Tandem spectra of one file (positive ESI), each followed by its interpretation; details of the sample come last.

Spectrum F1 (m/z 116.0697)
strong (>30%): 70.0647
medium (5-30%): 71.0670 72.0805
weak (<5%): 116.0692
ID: The ion is C5H10NO2+. May be an in-source fragment. tR 16 s.
Annotated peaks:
  m/z 70.0647 C4H8N+ (loss of CH2O2)
  m/z 72.0805 C4H10N+ (loss of CO2)
  m/z 116.0692 C5H10NO2+ (precursor)

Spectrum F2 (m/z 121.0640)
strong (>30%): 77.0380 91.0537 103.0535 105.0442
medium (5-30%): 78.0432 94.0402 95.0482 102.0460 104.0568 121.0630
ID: The ion is C8H9O+. tR 20 s.
Annotated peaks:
  m/z 77.0380 C6H5+ (loss of C2H4O)
  m/z 91.0537 C7H7+ (loss of CH2O)
  m/z 94.0402 C6H6O+•
  m/z 95.0482 C6H7O+ (loss of C2H2)
  m/z 102.0460 C8H6+•
  m/z 103.0535 C8H7+ (loss of H2O)
  m/z 121.0630 C8H9O+ (precursor)

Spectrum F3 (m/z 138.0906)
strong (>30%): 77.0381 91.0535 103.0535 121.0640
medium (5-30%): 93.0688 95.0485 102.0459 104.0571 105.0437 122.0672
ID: Tyramine, C8H11NO, [M+H]+, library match (level 2). SMILES NCCc1ccc(O)cc1. Belongs to Benzene and substituted derivatives. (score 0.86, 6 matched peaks). tR 21 s.
Annotated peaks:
  m/z 77.0381 C6H5+ phenyl
  m/z 91.0535 C7H7+ benzyl/tropylium
  m/z 93.0688 C7H9+ (loss of CH3NO)
  m/z 95.0485 C6H7O+ (loss of C2H5N)
  m/z 103.0535 C8H7+ (loss of H2O + NH3)
  m/z 121.0640 C8H9O+ (loss of NH3)

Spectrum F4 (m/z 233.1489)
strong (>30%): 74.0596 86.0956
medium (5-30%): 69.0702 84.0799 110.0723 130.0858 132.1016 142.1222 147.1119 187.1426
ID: C10H21N2O4+; most likely C10H20N2O4 as [M+H]+. No structure assigned. tR 34 s.
Annotated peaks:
  m/z 69.0702 C5H9+ (loss of C5H12N2O4)
  m/z 74.0596 C3H8NO+ (loss of C7H13NO3)
  m/z 84.0799 C5H10N+ (loss of C5H11NO4)
  m/z 86.0956 C5H12N+ (loss of C5H9NO4)
  m/z 130.0858 C6H12NO2+ (loss of C4H9NO2)
  m/z 132.1016 C6H14NO2+ (loss of C4H7NO2)
  m/z 142.1222 C8H16NO+ (loss of C2H5NO3)
  m/z 147.1119 C6H15N2O2+ (loss of C4H6O2)
  m/z 187.1426 C9H19N2O2+ (loss of CH2O2)
Possible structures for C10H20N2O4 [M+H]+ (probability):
  18% Thr-Ile, CCC(C)C(NC(=O)C(N)C(C)O)C(=O)O
  6% Threonylleucine, CC(C)CC(NC(=O)C(N)C(C)O)C(=O)O
  76% none of these

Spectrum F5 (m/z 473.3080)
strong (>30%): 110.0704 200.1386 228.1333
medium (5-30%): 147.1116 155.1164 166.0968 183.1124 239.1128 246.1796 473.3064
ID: C21H41N6O6+; most likely C21H40N6O6 as [M+H]+. No structure assigned. Class: Polypeptides. tR 36 s.
Annotated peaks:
  m/z 110.0704 C5H8N3+
  m/z 147.1116 C6H15N2O2+
  m/z 155.1164 C8H15N2O+
  m/z 166.0968 C8H12N3O+
  m/z 183.1124 C9H15N2O2+
  m/z 200.1386 C9H18N3O2+
  m/z 228.1333 C10H18N3O3+
  m/z 239.1128 C10H15N4O3+
  m/z 246.1796 C11H24N3O3+
  m/z 473.3064 C21H41N6O6+ (precursor)
Possible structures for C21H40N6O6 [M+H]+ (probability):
  8% CC(C)CC(NC(=O)C(N)CC(N)=O)C(=O)NC(C(=O)NC(CCCCN)C(=O)O)C(C)C (in silico)
  6% CCC(C)C(NC(=O)C(N)CC(N)=O)C(=O)NC(C(=O)NC(CCCCN)C(=O)O)C(C)C (in silico)
  86% none of these

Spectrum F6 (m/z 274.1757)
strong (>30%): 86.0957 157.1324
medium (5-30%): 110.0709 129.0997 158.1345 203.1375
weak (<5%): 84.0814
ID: C12H24N3O4+; most likely C12H23N3O4 as [M+H]+. No structure assigned. tR 38 s.
Annotated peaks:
  m/z 86.0957 C5H12N+ (loss of C7H12N2O4)
  m/z 110.0709 C5H8N3+ (loss of C7H16O4)
  m/z 157.1324 C8H17N2O+ (loss of C4H7NO3)
  m/z 203.1375 C9H19N2O3+ (loss of C3H5NO)
Possible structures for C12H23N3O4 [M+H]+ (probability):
  15% Ile-Ala-Ala, CCC(C)C(N)C(=O)NC(C)C(=O)NC(C)C(=O)O
  11% Leu-Ala-Ala, CC(C)CC(N)C(=O)NC(C)C(=O)NC(C)C(=O)O
  74% none of these

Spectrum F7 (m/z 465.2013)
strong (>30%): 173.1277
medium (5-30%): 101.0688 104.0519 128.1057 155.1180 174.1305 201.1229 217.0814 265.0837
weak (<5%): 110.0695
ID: C18H33N4O8S+; most likely C18H32N4O8S as [M+H]+. No structure assigned. Class: Carboxylic acids and derivatives. tR 46 s.
Annotated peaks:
  m/z 104.0519 C4H10NS+
  m/z 110.0695 C5H8N3+
  m/z 128.1057 C7H14NO+
  m/z 173.1277 C8H17N2O2+
  m/z 201.1229 C9H17N2O3+
  m/z 217.0814 C8H13N2O5+
  m/z 265.0837 C9H17N2O5S+
Possible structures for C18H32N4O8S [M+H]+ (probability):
  19% CSCCC(NC(=O)C(NC(=O)C(N)C(C)O)C(C)C)C(=O)NC(CC(=O)O)C(=O)O (in silico)
  81% none of these

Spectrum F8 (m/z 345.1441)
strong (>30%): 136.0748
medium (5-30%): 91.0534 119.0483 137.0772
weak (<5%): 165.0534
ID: [M+H]+, C18H20N2O5, O=C(NC(Cc1ccc(O)cc1)C(=O)O)C(N)Cc1ccc(O)cc1, Tyr-Tyr [level 2]. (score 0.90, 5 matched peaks). tR 58 s.
Annotated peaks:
  m/z 91.0534 C7H7+ benzyl/tropylium
  m/z 119.0483 C8H7O+
  m/z 136.0748 C8H10NO+ tyrosine immonium
  m/z 165.0534 C9H9O3+ (loss of C9H12N2O2)

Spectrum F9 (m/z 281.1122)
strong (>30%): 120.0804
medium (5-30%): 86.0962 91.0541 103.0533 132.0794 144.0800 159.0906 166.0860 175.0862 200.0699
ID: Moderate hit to Asp-Phe, NC(CC(=O)O)C(O)=NC(Cc1ccccc1)C(=O)O; C13H16N2O5 as [M+H]+. The formula is firmer than the structure. Class: Organic acids and derivatives > Carboxylic acids and derivatives. tR 59 s.
Annotated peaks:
  m/z 91.0541 C7H7+ (loss of C6H10N2O5)
  m/z 103.0533 C8H7+ (loss of C5H10N2O5)
  m/z 144.0800 C10H10N+ (loss of C3H7NO5)
  m/z 166.0860 C9H12NO2+ (loss of C4H5NO3)
  m/z 175.0862 C10H11N2O+ (loss of C3H6O4)
  m/z 200.0699 C12H10NO2+ (loss of CH7NO3)

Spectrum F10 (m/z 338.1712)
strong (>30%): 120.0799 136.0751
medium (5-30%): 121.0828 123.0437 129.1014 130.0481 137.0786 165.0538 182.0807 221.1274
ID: C16H24N3O5+; most likely C16H23N3O5 as [M+H]+. No structure assigned. tR 64 s.
Annotated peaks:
  m/z 123.0437 C7H7O2+
  m/z 129.1014 C6H13N2O+
  m/z 130.0481 C5H8NO3+
  m/z 136.0751 C8H10NO+
  m/z 165.0538 C9H9O3+ (loss of C7H15N3O2)
  m/z 182.0807 C9H12NO3+ (loss of C7H12N2O2)
  m/z 221.1274 C12H17N2O2+ (loss of C4H7NO3)
Possible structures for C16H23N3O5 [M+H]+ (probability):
  8% Gly-Val-Tyr, CC(C)C(NC(=O)CN)C(=O)NC(Cc1ccc(O)cc1)C(=O)O
  6% Val-Gly-Tyr, CC(C)C(N)C(=O)NCC(=O)NC(Cc1ccc(O)cc1)C(=O)O
  86% none of these

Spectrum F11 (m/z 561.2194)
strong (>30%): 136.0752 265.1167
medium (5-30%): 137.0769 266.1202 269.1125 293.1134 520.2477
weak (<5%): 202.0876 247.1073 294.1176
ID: C26H33N4O10+; most likely C26H32N4O10 as [M+H]+. No structure assigned. Class: Polypeptides. tR 75 s.
Annotated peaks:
  m/z 136.0752 C8H10NO+
  m/z 247.1073 C13H15N2O3+
  m/z 265.1167 C13H17N2O4+
  m/z 269.1125 C12H17N2O5+
Possible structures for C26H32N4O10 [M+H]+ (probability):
  20% NC(Cc1ccc(O)cc1)C(=O)NC(CCC(=O)O)C(=O)NC(Cc1ccc(O)cc1)C(=O)NC(CO)C(=O)O (in silico)
  80% none of these

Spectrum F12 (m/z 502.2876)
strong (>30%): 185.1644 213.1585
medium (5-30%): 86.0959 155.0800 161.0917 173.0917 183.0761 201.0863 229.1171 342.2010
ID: C22H40N5O8+; most likely C22H39N5O8 as [M+H]+. No structure assigned. Class: Polypeptides. tR 102 s.
Annotated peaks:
  m/z 86.0959 C5H12N+
  m/z 155.0800 C7H11N2O2+
  m/z 161.0917 C6H13N2O3+
  m/z 173.0917 C7H13N2O3+
  m/z 183.0761 C8H11N2O3+
  m/z 185.1644 C10H21N2O+
  m/z 201.0863 C8H13N2O4+
  m/z 213.1585 C11H21N2O2+
  m/z 229.1171 C10H17N2O4+

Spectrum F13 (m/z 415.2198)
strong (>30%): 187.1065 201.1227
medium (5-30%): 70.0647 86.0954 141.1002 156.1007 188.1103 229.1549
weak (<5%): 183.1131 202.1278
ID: C18H31N4O7+; most likely C18H30N4O7 as [M+H]+. No structure assigned. Class: Polypeptides. tR 106 s.
Annotated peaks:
  m/z 70.0647 C4H8N+
  m/z 86.0954 C5H12N+
  m/z 141.1002 C7H13N2O+
  m/z 156.1007 C8H14NO2+
  m/z 187.1065 C8H15N2O3+
  m/z 201.1227 C9H17N2O3+
  m/z 229.1549 C14H19N3+•
Possible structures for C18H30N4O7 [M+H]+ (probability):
  8% CCC(C)C(NC(=O)C(N)CC(=O)O)C(=O)N1CCCC1C(=O)NC(C)C(=O)O (in silico)
  4% CC(C)CC(NC(=O)C(N)CC(=O)O)C(=O)N1CCCC1C(=O)NC(C)C(=O)O (in silico)
  88% none of these

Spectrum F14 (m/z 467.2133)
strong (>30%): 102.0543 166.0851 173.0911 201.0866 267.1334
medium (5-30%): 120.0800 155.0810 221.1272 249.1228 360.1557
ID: C21H31N4O8+; most likely C21H30N4O8 as [M+H]+. No structure assigned. Class: Polypeptides. tR 127 s.
Annotated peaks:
  m/z 102.0543 C4H8NO2+
  m/z 155.0810 C7H11N2O2+
  m/z 166.0851 C9H12NO2+
  m/z 173.0911 C7H13N2O3+
  m/z 201.0866 C8H13N2O4+
  m/z 221.1272 C12H17N2O2+
  m/z 249.1228 C13H17N2O3+
  m/z 267.1334 C13H19N2O4+
Possible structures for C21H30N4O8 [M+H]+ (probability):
  22% CC(N)C(=O)NC(CCC(=O)O)C(=O)NC(C(=O)NC(Cc1ccccc1)C(=O)O)C(C)O
  78% none of these

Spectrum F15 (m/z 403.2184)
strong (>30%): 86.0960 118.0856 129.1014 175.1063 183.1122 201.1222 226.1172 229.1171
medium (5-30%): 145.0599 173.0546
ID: C17H31N4O7+; most likely C17H30N4O7 as [M+H]+. No structure assigned. Class: Polypeptides. tR 132 s.
Annotated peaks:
  m/z 86.0960 C5H12N+
  m/z 118.0856 C5H12NO2+
  m/z 129.1014 C6H13N2O+
  m/z 145.0599 C5H9N2O3+
  m/z 173.0546 C6H9N2O4+
  m/z 175.1063 C7H15N2O3+
  m/z 183.1122 C9H15N2O2+
  m/z 201.1222 C9H17N2O3+
  m/z 226.1172 C10H16N3O3+ (loss of C7H15NO4)
  m/z 229.1171 C10H17N2O4+ (loss of C7H14N2O3)
Possible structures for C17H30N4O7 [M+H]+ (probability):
  9% CC(C)CC(N)C(=O)NC(CC(=O)O)C(=O)NCC(=O)NC(C(=O)O)C(C)C (in silico)
  8% CCC(C)C(N)C(=O)NC(CC(=O)O)C(=O)NCC(=O)NC(C(=O)O)C(C)C (in silico)
  83% none of these

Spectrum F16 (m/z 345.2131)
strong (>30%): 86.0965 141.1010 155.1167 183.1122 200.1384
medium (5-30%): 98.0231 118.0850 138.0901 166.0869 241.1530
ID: C15H29N4O5+; most likely C15H28N4O5 as [M+H]+. No structure assigned. tR 137 s.
Annotated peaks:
  m/z 86.0965 C5H12N+
  m/z 98.0231 C4H4NO2+
  m/z 118.0850 C5H12NO2+
  m/z 138.0901 C8H12NO+
  m/z 141.1010 C7H13N2O+
  m/z 155.1167 C8H15N2O+ (loss of C7H14N2O4)
  m/z 183.1122 C9H15N2O2+ (loss of C6H14N2O3)
  m/z 200.1384 C9H18N3O2+ (loss of C6H11NO3)
  m/z 241.1530 C12H21N2O3+ (loss of C3H8N2O2)
Possible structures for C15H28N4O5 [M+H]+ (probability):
  15% Asn-Leu-Val, CC(C)CC(NC(=O)C(N)CC(N)=O)C(=O)NC(C(=O)O)C(C)C
  11% Asn-Ile-Val, CCC(C)C(NC(=O)C(N)CC(N)=O)C(=O)NC(C(=O)O)C(C)C
  74% none of these

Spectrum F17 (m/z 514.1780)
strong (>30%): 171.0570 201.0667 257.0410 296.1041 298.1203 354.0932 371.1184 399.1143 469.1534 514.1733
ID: C21H32N5O6S2+; most likely C21H31N5O6S2 as [M+H]+. No structure assigned. tR 140 s.
Annotated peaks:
  m/z 171.0570 C7H11N2OS+
  m/z 201.0667 C8H13N2O2S+
  m/z 296.1041 C13H18N3O3S+
  m/z 298.1203 C13H20N3O3S+
  m/z 371.1184 C15H23N4O3S2+ (loss of C6H9NO3)
  m/z 399.1143 C16H23N4O4S2+ (loss of C5H9NO2)
  m/z 469.1534 C20H29N4O5S2+ (loss of CH3NO)
  m/z 514.1733 C21H32N5O6S2+ (precursor)
Possible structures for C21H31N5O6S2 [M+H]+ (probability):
  15% NC1CSSCC(C(=O)N2CCCC2C(=O)O)NC(=O)C2CCCN2C(=O)C2CCCN2C1=O (in silico)
  85% none of these

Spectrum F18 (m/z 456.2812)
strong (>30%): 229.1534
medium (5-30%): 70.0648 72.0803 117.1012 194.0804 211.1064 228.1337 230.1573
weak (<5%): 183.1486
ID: The ion is C21H38N5O6+. tR 148 s.
Annotated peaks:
  m/z 70.0648 C4H8N+
  m/z 72.0803 C4H10N+
  m/z 117.1012 C5H13N2O+
  m/z 183.1486 C10H19N2O+
  m/z 194.0804 C10H12NO3+
  m/z 211.1064 C10H15N2O3+
  m/z 229.1534 C11H21N2O3+

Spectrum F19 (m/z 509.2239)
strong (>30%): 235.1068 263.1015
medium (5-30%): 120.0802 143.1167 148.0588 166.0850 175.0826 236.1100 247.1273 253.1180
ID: The ion is C23H33N4O9+. Class: Polypeptides. tR 156 s.
Annotated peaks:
  m/z 143.1167 C7H15N2O+
  m/z 148.0588 C5H10NO4+
  m/z 166.0850 C9H12NO2+
  m/z 235.1068 C12H15N2O3+
  m/z 247.1273 C10H19N2O5+
  m/z 253.1180 C12H17N2O4+
  m/z 263.1015 C13H15N2O4+

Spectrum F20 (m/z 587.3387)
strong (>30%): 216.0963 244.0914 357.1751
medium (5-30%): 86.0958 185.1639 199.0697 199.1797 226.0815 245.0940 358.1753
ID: C26H47N6O9+; most likely C26H46N6O9 as [M+H]+. No structure assigned. tR 161 s.
Annotated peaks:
  m/z 86.0958 C5H12N+
  m/z 185.1639 C10H21N2O+
  m/z 199.0697 C8H11N2O4+
  m/z 199.1797 C11H23N2O+
  m/z 216.0963 C8H14N3O4+
  m/z 226.0815 C9H12N3O4+
  m/z 244.0914 C9H14N3O5+
  m/z 357.1751 C15H25N4O6+

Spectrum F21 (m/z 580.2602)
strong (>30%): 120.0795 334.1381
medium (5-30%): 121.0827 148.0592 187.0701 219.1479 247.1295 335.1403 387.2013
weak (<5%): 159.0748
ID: C26H38N5O10+; most likely C26H37N5O10 as [M+H]+. No structure assigned. Class: Polypeptides. tR 164 s.
Annotated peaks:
  m/z 148.0592 C5H10NO4+
  m/z 159.0748 C6H11N2O3+
  m/z 187.0701 C7H11N2O4+
  m/z 219.1479 C13H19N2O+
  m/z 334.1381 C16H20N3O5+
Possible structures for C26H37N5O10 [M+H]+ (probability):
  16% CC(N)C(=O)NC(CC(=O)O)C(=O)NC(Cc1ccccc1)C(=O)NC(C(=O)NC(CCC(=O)O)C(=O)O)C(C)C (in silico)
  84% none of these

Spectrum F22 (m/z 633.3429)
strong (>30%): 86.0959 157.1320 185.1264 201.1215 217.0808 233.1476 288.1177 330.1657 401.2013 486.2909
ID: C27H49N6O11+; most likely C27H48N6O11 as [M+H]+. No structure assigned. tR 170 s.
Annotated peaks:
  m/z 86.0959 C5H12N+
  m/z 157.1320 C8H17N2O+
  m/z 185.1264 C9H17N2O2+
  m/z 201.1215 C9H17N2O3+
  m/z 288.1177 C11H18N3O6+

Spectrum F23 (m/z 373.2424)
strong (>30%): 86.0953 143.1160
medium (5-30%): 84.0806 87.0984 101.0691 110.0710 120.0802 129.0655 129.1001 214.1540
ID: C17H33N4O5+; most likely C17H32N4O5 as [M+H]+. No structure assigned. tR 182 s.
Annotated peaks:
  m/z 84.0806 C5H10N+
  m/z 86.0953 C5H12N+
  m/z 101.0691 C4H9N2O+
  m/z 110.0710 C5H8N3+
  m/z 129.0655 C5H9N2O2+
  m/z 129.1001 C6H13N2O+
  m/z 143.1160 C7H15N2O+
  m/z 214.1540 C10H20N3O2+ (loss of C7H13NO3)

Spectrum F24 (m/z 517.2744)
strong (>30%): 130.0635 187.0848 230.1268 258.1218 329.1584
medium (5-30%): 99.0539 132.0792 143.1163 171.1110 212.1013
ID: C25H37N6O6+; most likely C25H36N6O6 as [M+H]+. No structure assigned. Class: Polypeptides. tR 187 s.
Annotated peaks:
  m/z 99.0539 C4H7N2O+
  m/z 130.0635 C9H8N+
  m/z 132.0792 C9H10N+
  m/z 143.1163 C7H15N2O+
  m/z 171.1110 C8H15N2O2+
  m/z 187.0848 C11H11N2O+
  m/z 212.1013 C9H14N3O3+
  m/z 230.1268 C13H16N3O+
  m/z 258.1218 C14H16N3O2+
  m/z 329.1584 C17H21N4O3+ (loss of C8H16N2O3)
Possible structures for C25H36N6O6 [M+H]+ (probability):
  10% CC(N)C(=O)NC(Cc1c[nH]c2ccccc12)C(=O)NC(C)C(=O)NC(C(=O)NC(C)C(=O)O)C(C)C (in silico)
  90% none of these

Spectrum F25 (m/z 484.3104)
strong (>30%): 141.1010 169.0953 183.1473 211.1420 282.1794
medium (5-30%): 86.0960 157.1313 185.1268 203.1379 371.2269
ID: C23H42N5O6+; most likely C23H41N5O6 as [M+H]+. No structure assigned. Class: Polypeptides. tR 188 s.
Annotated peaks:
  m/z 86.0960 C5H12N+
  m/z 141.1010 C7H13N2O+
  m/z 169.0953 C8H13N2O2+
  m/z 183.1473 C10H19N2O+
  m/z 185.1268 C9H17N2O2+
  m/z 203.1379 C9H19N2O3+
  m/z 211.1420 C11H19N2O2+
  m/z 282.1794 C14H24N3O3+
  m/z 371.2269 C17H31N4O5+ (loss of C6H11NO)
Possible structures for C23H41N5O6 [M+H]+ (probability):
  9% CCC(C)C(N)C(=O)N1CCCC1C(=O)NC(C)C(=O)NC(C(=O)NC(C)C(=O)O)C(C)CC (in silico)
  3% CCC(C)C(NC(=O)C(C)NC(=O)C1CCCN1C(=O)C(N)CC(C)C)C(=O)NC(C)C(=O)O (in silico)
  88% none of these

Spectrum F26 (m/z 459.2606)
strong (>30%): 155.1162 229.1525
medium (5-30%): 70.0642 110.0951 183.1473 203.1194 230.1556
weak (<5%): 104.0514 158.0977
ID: The ion is C21H39N4O5S+. tR 191 s.
Annotated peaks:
  m/z 70.0642 C4H8N+
  m/z 104.0514 C4H10NS+
  m/z 110.0951 C7H12N+
  m/z 155.1162 C8H15N2O+
  m/z 158.0977 C8H16NS+
  m/z 183.1473 C10H19N2O+
  m/z 203.1194 C9H19N2OS+
  m/z 229.1525 C11H21N2O3+

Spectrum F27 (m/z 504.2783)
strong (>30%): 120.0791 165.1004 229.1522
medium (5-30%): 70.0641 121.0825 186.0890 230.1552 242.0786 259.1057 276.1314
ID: C25H38N5O6+; most likely C25H37N5O6 as [M+H]+. No structure assigned. tR 193 s.
Annotated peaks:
  m/z 70.0641 C4H8N+
  m/z 165.1004 C9H13N2O+
  m/z 186.0890 C12H12NO+
  m/z 229.1522 C11H21N2O3+
  m/z 242.0786 C14H12NO3+
  m/z 259.1057 C14H15N2O3+
  m/z 276.1314 C14H18N3O3+

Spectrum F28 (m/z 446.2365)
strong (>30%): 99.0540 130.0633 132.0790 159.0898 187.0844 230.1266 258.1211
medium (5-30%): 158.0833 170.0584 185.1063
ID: C22H32N5O5+; most likely C22H31N5O5 as [M+H]+. No structure assigned. Class: Polypeptides. tR 193 s.
Annotated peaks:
  m/z 99.0540 C4H7N2O+
  m/z 130.0633 C9H8N+
  m/z 132.0790 C9H10N+
  m/z 158.0833 C10H10N2+•
  m/z 159.0898 C10H11N2+
  m/z 170.0584 C11H8NO+
  m/z 185.1063 C12H13N2+
  m/z 187.0844 C11H11N2O+
  m/z 230.1266 C13H16N3O+
  m/z 258.1211 C14H16N3O2+ (loss of C8H16N2O3)
Possible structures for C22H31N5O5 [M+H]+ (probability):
  21% CC(N)C(=O)NC(Cc1c[nH]c2ccccc12)C(=O)NC(C)C(=O)NC(C(=O)O)C(C)C (in silico)
  79% none of these

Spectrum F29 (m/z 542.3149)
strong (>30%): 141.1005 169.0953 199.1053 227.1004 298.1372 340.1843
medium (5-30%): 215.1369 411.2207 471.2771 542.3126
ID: C25H44N5O8+; most likely C25H43N5O8 as [M+H]+. No structure assigned. Class: Polypeptides. tR 201 s.
Annotated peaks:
  m/z 141.1005 C7H13N2O+
  m/z 169.0953 C8H13N2O2+
  m/z 199.1053 C9H15N2O3+
  m/z 215.1369 C10H19N2O3+
  m/z 227.1004 C10H15N2O4+
  m/z 298.1372 C13H20N3O5+
  m/z 340.1843 C16H26N3O5+
  m/z 411.2207 C19H31N4O6+ (loss of C6H13NO2)
  m/z 471.2771 C22H39N4O7+ (loss of C3H5NO)
  m/z 542.3126 C25H44N5O8+ (precursor)
Possible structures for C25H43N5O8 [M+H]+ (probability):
  7% CCC(C)C(NC(=O)C(NC(=O)C(CCC(=O)O)NC(=O)C1CCCN1C(=O)C(C)N)C(C)CC)C(=O)O (in silico)
  4% CCC(C)C(NC(=O)C(CCC(=O)O)NC(=O)C1CCCN1C(=O)C(C)N)C(=O)NC(CC(C)C)C(=O)O (in silico)
  89% none of these

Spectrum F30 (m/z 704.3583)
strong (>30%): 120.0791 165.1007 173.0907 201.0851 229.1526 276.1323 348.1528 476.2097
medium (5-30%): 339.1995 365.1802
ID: C33H50N7O10+; most likely C33H49N7O10 as [M+H]+. No structure assigned. Class: Polypeptides. tR 203 s.
Annotated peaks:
  m/z 165.1007 C9H13N2O+
  m/z 173.0907 C7H13N2O3+
  m/z 201.0851 C8H13N2O4+
  m/z 229.1526 C11H21N2O3+
  m/z 276.1323 C14H18N3O3+

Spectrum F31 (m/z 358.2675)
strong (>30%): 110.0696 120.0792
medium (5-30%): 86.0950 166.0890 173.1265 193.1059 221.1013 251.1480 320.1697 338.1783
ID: C18H36N3O4+; most likely C18H35N3O4 as [M+H]+. No structure assigned. tR 207 s.
Annotated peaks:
  m/z 86.0950 C5H12N+
  m/z 110.0696 C5H8N3+
  m/z 173.1265 C8H17N2O2+ (loss of C10H19NO2)

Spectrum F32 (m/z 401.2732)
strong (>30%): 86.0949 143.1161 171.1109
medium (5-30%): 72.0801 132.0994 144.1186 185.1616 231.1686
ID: C19H37N4O5+; most likely C19H36N4O5 as [M+H]+. No structure assigned. tR 208 s.
Annotated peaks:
  m/z 72.0801 C4H10N+
  m/z 86.0949 C5H12N+
  m/z 143.1161 C7H15N2O+
  m/z 171.1109 C8H15N2O2+
  m/z 231.1686 C11H23N2O3+ (loss of C8H14N2O2)

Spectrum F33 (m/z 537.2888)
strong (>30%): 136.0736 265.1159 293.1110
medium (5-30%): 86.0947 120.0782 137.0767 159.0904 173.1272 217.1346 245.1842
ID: C26H41N4O8+; most likely C26H40N4O8 as [M+H]+. No structure assigned. Class: Polypeptides. tR 212 s.
Annotated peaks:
  m/z 86.0947 C5H12N+
  m/z 159.0904 C10H11N2+
  m/z 173.1272 C8H17N2O2+
  m/z 245.1842 C12H25N2O3+
  m/z 265.1159 C13H17N2O4+
  m/z 293.1110 C14H17N2O5+

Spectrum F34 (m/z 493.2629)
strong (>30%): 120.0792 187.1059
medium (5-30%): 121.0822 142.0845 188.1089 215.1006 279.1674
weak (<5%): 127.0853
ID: C24H37N4O7+; most likely C24H36N4O7 as [M+H]+. No structure assigned. tR 214 s.
Annotated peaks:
  m/z 127.0853 C6H11N2O+
  m/z 142.0845 C7H12NO2+
  m/z 187.1059 C8H15N2O3+
  m/z 215.1006 C9H15N2O4+
  m/z 279.1674 C15H23N2O3+
Possible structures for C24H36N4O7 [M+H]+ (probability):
  7% CC(C)CC(NC(=O)C(Cc1ccccc1)NC(=O)C(NC(=O)C(N)CC(=O)O)C(C)C)C(=O)O (in silico)
  3% CCC(C)C(NC(=O)C(Cc1ccccc1)NC(=O)C(NC(=O)C(N)CC(=O)O)C(C)C)C(=O)O (in silico)
  90% none of these

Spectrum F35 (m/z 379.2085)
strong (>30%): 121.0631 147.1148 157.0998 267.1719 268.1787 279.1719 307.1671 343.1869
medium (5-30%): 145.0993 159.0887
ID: C21H31O6+; most likely C21H30O6 as [M+H]+. No structure assigned. Class: Steroids and steroid derivatives. tR 216 s.
Annotated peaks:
  m/z 121.0631 C8H9O+
  m/z 145.0993 C11H13+
  m/z 147.1148 C11H15+
  m/z 157.0998 C12H13+
  m/z 267.1719 C19H23O+ (loss of C2H8O5)
  m/z 268.1787 C19H24O+•
  m/z 279.1719 C20H23O+ (loss of CH8O5)
  m/z 307.1671 C21H23O2+ (loss of H8O4)
  m/z 343.1869 C21H27O4+ (loss of 2 H2O)
Possible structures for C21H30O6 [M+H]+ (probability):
  14% CC12CCC(=O)C=C1CCC1C2C(O)CC2(C)C1CCC2(O)C(=O)C(O)O
  8% 18-hydroxycortisol, CC12CCC(=O)C=C1CCC1C2C(O)CC2(CO)C1CCC2(O)C(=O)CO
  5% CC12CCC(=O)C=C1CC(O)C1C2C(O)CC2(C)C1CCC2(O)C(=O)CO
  5% CC12CCC(=O)C=C1CCC1C2C(O)CC23COC(O)(CO)C2(O)CCC13
  4% CC12CCC(=O)C=C1CCC1C2C(O)CC2(C)C(O)(C(=O)CO)CCC12O
  64% none of these

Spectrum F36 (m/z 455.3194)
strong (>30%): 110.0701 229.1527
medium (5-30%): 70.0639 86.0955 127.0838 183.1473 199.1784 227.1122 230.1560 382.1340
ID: C23H43N4O5+; most likely C23H42N4O5 as [M+H]+. No structure assigned. Class: Polypeptides. tR 216 s.
Annotated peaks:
  m/z 70.0639 C4H8N+
  m/z 86.0955 C5H12N+
  m/z 110.0701 C5H8N3+
  m/z 183.1473 C10H19N2O+
  m/z 199.1784 C11H23N2O+
  m/z 227.1122 C9H15N4O3+
  m/z 229.1527 C11H21N2O3+

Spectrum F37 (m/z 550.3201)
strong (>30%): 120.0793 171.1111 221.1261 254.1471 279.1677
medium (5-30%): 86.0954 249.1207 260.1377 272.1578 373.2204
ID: C27H44N5O7+; most likely C27H43N5O7 as [M+H]+. No structure assigned. Class: Polypeptides. tR 221 s.
Annotated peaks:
  m/z 86.0954 C5H12N+
  m/z 171.1111 C8H15N2O2+
  m/z 221.1261 C12H17N2O2+
  m/z 249.1207 C13H17N2O3+
  m/z 254.1471 C12H20N3O3+
  m/z 260.1377 C14H18N3O2+
  m/z 272.1578 C12H22N3O4+
  m/z 279.1677 C15H23N2O3+
Possible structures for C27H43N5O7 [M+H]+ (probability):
  10% CC(C)CC(N)C(=O)NCC(=O)NC(C(=O)NC(Cc1ccccc1)C(=O)NC(CC(C)C)C(=O)O)C(C)O (in silico)
  7% CCC(C)C(NC(=O)C(Cc1ccccc1)NC(=O)C(NC(=O)CNC(=O)C(N)CC(C)C)C(C)O)C(=O)O (in silico)
  83% none of these

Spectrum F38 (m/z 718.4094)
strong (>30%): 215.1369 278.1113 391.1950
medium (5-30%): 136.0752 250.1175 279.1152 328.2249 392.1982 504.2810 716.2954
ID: C35H56N7O9+; most likely C35H55N7O9 as [M+H]+. No structure assigned. tR 229 s.
Annotated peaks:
  m/z 136.0752 C8H10NO+
  m/z 215.1369 C10H19N2O3+
  m/z 250.1175 C12H16N3O3+
  m/z 328.2249 C21H30NO2+
  m/z 504.2810 C25H38N5O6+

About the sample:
Organism: Mus musculus
Acquired on: maXis
This injection: treatment: Salmonella infection; time: day 15; material: feces; sex: female; extract: 50% methanol; health: unhealthy (Salmonella infected); method: C18 reverse phase, positive ESI, Bruker maXis Impact
Study: SEED - Mouse Fecal Samples
Keywords: mouse, fecal, CMI, SEED
